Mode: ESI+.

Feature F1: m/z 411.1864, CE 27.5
127.0393 | 100 C6H7O3+;
103.0395 | 91 C4H7O3+;
85.0292 | 73 C4H5O2+;
163.0600 | 55 C6H11O5+;
145.0498 | 51 C6H9O4+;
99.0447 | 38 C5H7O2+;
97.0290 | 19 C5H5O2+;
81.0343 | 16 C5H5O+;
109.0291 | 15 C6H5O2+;
162.0554 | 15;
325.1401 | 12;
69.0345 | 11 C4H5O+;
191.0810 | 9;
147.0921 | 8;
69.0708 | 8 C5H9+;
163.0390 | 6 C9H7O3+;
281.1498 | 6;
271.0811 | 6
Annotation: Likely formula C17H30O11 ([M+H]+, ion C17H31O11+). Class: Saccharolipids.
Structure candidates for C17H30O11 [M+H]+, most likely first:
CC(O)CC(C)OC1OC(COC(=O)CC(C)(O)CC(=O)O)C(O)C(O)C1O (in silico) 0.13
none of these 0.87

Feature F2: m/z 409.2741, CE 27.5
105.0704 | 100 C8H9+;
221.1537 | 70 C14H21O2+;
119.0859 | 63 C9H11+;
409.2738 | 61 C27H37O3+ (precursor);
93.0705 | 49 C7H9+;
95.0498 | 46 C6H7O+;
145.1013 | 43 C11H13+;
147.1170 | 40 C11H15+;
91.0548 | 34 C7H7+;
81.0707 | 33 C6H9+;
165.0912 | 30 C10H13O2+;
107.0861 | 29 C8H11+;
95.0861 | 29 C7H11+;
175.1119 | 26 C12H15O+;
157.1015 | 24 C12H13+;
131.0859 | 23 C10H11+;
151.0756 | 22 C9H11O2+;
79.0550 | 21 C6H7+
Annotation: Likely formula C27H36O3 ([M+H]+, ion C27H37O3+).
Structure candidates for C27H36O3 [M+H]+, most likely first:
Apo-10'-violaxanthal, CC(C=CC=O)=CC=CC=C(C)C=CC=C(C)C=CC12OC1(C)CC(O)CC2(C)C 0.23
CC(C=CC=O)=CC=CC=C(C)C=CC=C(C)C1C=C2C(C)(C)CC(O)CC2(C)O1 (in silico) 0.05
CC(=O)CCCC(C)(C)C(=O)C=CC(C)=CC=CC(C)=CC=CC=C(C)C=CC=O 0.03
none of these 0.69

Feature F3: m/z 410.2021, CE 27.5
127.0391 | 100 C6H7O3+;
103.0394 | 95 C4H7O3+;
85.0291 | 75 C4H5O2+;
163.0602 | 72 C6H11O5+;
145.0497 | 62 C6H9O4+;
99.0445 | 40 C5H7O2+;
307.1024 | 27;
97.0290 | 22 C5H5O2+;
109.0288 | 17 C6H5O2+;
81.0341 | 14 C5H5O+;
289.0917 | 11;
69.0343 | 10 C4H5O+;
271.0813 | 9;
69.0707 | 9 C5H9+;
53.0394 | 5 C4H5+;
195.1019 | 5 C11H15O3+;
187.0606 | 4 C8H11O5+;
177.0911 | 4 C11H13O2+
Annotation: Likely formula C17H28O10 ([M+NH4]+, ion C17H32NO10+). Class: Saccharolipids.
Structure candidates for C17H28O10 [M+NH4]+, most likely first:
C=C(C)CCOC1OC(COC(=O)CC(C)(O)CC(=O)O)C(O)C(O)C1O (in silico) 0.17
none of these 0.83

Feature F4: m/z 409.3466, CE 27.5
409.3467 | 100 C29H45O+ (precursor);
95.0861 | 84 C7H11+;
81.0706 | 77 C6H9+;
93.0705 | 66 C7H9+;
107.0860 | 65 C8H11+;
149.1326 | 59 C11H17+;
121.1015 | 56 C9H13+;
119.0859 | 47 C9H11+;
109.1016 | 47 C8H13+;
105.0703 | 42 C8H9+;
159.1170 | 38 C12H15+;
135.1170 | 34 C10H15+;
161.1325 | 33 C12H17+;
133.1013 | 33 C10H13+;
147.1169 | 31 C11H15+;
67.0551 | 30 C5H7+;
123.1171 | 28 C9H15+;
145.1012 | 27 C11H13+
Annotation: Ion formula C29H45O+; adduct and structure open.

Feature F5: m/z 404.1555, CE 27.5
207.0654 | 100 C11H11O4+;
225.0758 | 44 C11H13O5+;
175.0392 | 44 C10H7O3+;
119.0495 | 24 C8H7O+;
147.0441 | 21 C9H7O2+;
91.0548 | 14 C7H7+;
192.0419 | 12 C10H8O4+•;
85.0290 | 8 C4H5O2+;
157.0397 | 3;
69.0342 | 2
Annotation: Likely formula C17H22O10 ([M+NH4]+, ion C17H26NO10+). Class: Organooxygen compounds.
Structure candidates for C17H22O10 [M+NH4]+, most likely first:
Sinapic acid O-glucoside, COc1cc(C=CC(=O)O)cc(OC)c1OC1OC(CO)C(O)C(O)C1O 0.44
Sinapoylhexoside, COc1cc(C=CC(=O)OC2OC(CO)C(O)C(O)C2O)cc(OC)c1O 0.40
none of these 0.16

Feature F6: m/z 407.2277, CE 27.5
119.0859 | 100 C9H11+;
161.1327 | 50 C12H17+;
209.1534 | 36 C13H21O2+;
245.1754 | 26 C13H25O4+;
133.1012 | 16 C10H13+;
121.1013 | 15 C9H13+;
107.0861 | 14 C8H11+;
179.1429 | 14 C12H19O+;
85.0290 | 13 C4H5O2+;
227.1646 | 12 C13H23O3+;
191.1431 | 11 C13H19O+;
105.0705 | 11 C8H9+;
93.0703 | 8 C7H9+;
95.0862 | 8 C7H11+;
131.0854 | 7 C10H11+;
69.0342 | 7 C4H5O+;
55.0550 | 6 C4H7+;
173.1322 | 6 C13H17+
Annotation: Likely formula C19H34O9 ([M+H]+, ion C19H35O9+).

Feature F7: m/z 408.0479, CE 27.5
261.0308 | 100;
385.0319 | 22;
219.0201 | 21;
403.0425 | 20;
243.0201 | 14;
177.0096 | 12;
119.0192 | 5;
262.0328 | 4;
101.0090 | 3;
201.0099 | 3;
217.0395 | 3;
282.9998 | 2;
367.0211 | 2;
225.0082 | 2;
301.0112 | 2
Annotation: Not annotated.

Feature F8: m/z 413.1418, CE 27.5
136.0619 | 100;
162.0412 | 60;
281.0993 | 58;
120.0659 | 9 C4H10NO3+ (piece *NC(C(=O)O)C(C)O);
119.0355 | 3 C5H3N4+;
74.0608 | 2 C3H8NO+
Annotation: N6-Threonylcarbamoyladenosine, C15H20N6O8, [M+H]+, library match (level 2). SMILES CC(O)C(NC(=O)Nc1ncnc2c1ncn2C1OC(CO)C(O)C1O)C(=O)O. Compound class: Nucleosides, nucleotides, and analogues / Purine nucleosides.

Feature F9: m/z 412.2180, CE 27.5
127.0393 | 100 C6H7O3+;
103.0395 | 85 C4H7O3+;
85.0291 | 71 C4H5O2+;
145.0497 | 59 C6H9O4+;
163.0603 | 43 C6H11O5+;
99.0446 | 37 C5H7O2+;
97.0290 | 20 C5H5O2+;
109.0288 | 15 C6H5O2+;
81.0343 | 15 C5H5O+;
69.0343 | 15 C4H5O+;
307.1030 | 10;
271.0815 | 8;
289.0922 | 6;
71.0501 | 5 C4H7O+;
187.0610 | 5 C8H11O5+;
53.0394 | 4 C4H5+;
120.0811 | 4;
205.0714 | 3
Annotation: Likely formula C17H30O10 ([M+NH4]+, ion C17H34NO10+). Class: Saccharolipids.
Structure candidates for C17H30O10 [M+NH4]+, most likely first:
CCCC(C)OC1OC(COC(=O)CC(C)(O)CC(=O)O)C(O)C(O)C1O 0.24
CC(C)CCOC1OC(COC(=O)CC(C)(O)CC(=O)O)C(O)C(O)C1O (in silico) 0.03
none of these 0.73

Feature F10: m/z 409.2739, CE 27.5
105.0704 | 100 C8H9+;
221.1538 | 73 C14H21O2+;
119.0859 | 64 C9H11+;
409.2740 | 64 C27H37O3+ (precursor);
95.0497 | 46 C6H7O+;
93.0705 | 45 C7H9+;
147.1169 | 40 C11H15+;
145.1014 | 38 C11H13+;
91.0549 | 34 C7H7+;
165.0911 | 31 C10H13O2+;
81.0706 | 29 C6H9+;
175.1118 | 29 C12H15O+;
157.1014 | 23 C12H13+;
95.0861 | 21 C7H11+;
107.0860 | 21 C8H11+;
131.0858 | 21 C10H11+;
151.0755 | 20 C9H11O2+;
79.0551 | 20 C6H7+
Annotation: Ion formula C27H37O3+; adduct and structure open.

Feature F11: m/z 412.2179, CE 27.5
127.0393 | 100 C6H7O3+;
103.0395 | 88 C4H7O3+;
85.0291 | 73 C4H5O2+;
145.0497 | 55 C6H9O4+;
163.0603 | 50 C6H11O5+;
99.0446 | 38 C5H7O2+;
97.0290 | 19 C5H5O2+;
81.0343 | 11 C5H5O+;
307.1026 | 11;
109.0288 | 10 C6H5O2+;
69.0344 | 9 C4H5O+;
289.0916 | 7;
187.0597 | 5;
271.0813 | 5;
71.0499 | 3;
53.0395 | 3;
205.0708 | 3;
73.0292 | 3
Annotation: Likely formula C17H30O10 ([M+NH4]+, ion C17H34NO10+). Class: Saccharolipids.
Structure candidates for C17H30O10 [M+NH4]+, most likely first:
CCCC(C)OC1OC(COC(=O)CC(C)(O)CC(=O)O)C(O)C(O)C1O 0.24
CC(C)CCOC1OC(COC(=O)CC(C)(O)CC(=O)O)C(O)C(O)C1O (in silico) 0.03
none of these 0.73

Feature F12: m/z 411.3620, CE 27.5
81.0706 | 100 C6H9+;
123.1171 | 90 C9H15+;
95.0861 | 89 C7H11+;
109.1016 | 84 C8H13+;
215.1800 | 73 C16H23+;
233.1899 | 49 C16H25O+;
69.0707 | 48 C5H9+;
411.3631 | 46 C29H47O+ (precursor);
107.0860 | 45 C8H11+;
67.0552 | 34 C5H7+;
245.1909 | 34 C17H25O+;
119.0859 | 33 C9H11+;
227.1797 | 32 C17H23+;
105.0705 | 31 C8H9+;
201.1636 | 31 C15H21+;
121.1013 | 29 C9H13+;
93.0705 | 24 C7H9+;
145.1012 | 24 C11H13+
Annotation: Ion formula C29H47O+; adduct and structure open.

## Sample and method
Species named by the depositors: Canna indica
Acquired on: Q Exactive
Project: Reference metabolome of Canna indica, several tissues, redundant spectra removed
